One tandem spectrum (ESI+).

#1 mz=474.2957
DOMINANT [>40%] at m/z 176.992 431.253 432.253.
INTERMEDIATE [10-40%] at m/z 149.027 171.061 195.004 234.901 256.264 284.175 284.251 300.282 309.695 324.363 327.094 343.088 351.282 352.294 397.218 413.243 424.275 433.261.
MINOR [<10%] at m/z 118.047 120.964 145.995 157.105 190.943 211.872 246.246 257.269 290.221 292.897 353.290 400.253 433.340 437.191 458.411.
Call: The ion is C22H46NNaO6P+. Estimated probability 0.96. RT 398 s.

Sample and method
Study organism: Bryozoan and Tunicates
Mass spectrometer: maXis
Preparation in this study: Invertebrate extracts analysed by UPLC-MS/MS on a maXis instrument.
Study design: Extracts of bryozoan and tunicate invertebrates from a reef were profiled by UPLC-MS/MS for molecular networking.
Sample: method: UPLC-MS/MS, maXis; material: invertebrate extract (bryozoan or tunicate)
Study: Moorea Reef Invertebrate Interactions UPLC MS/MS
Keywords: SILAC, Yeast
MassIVE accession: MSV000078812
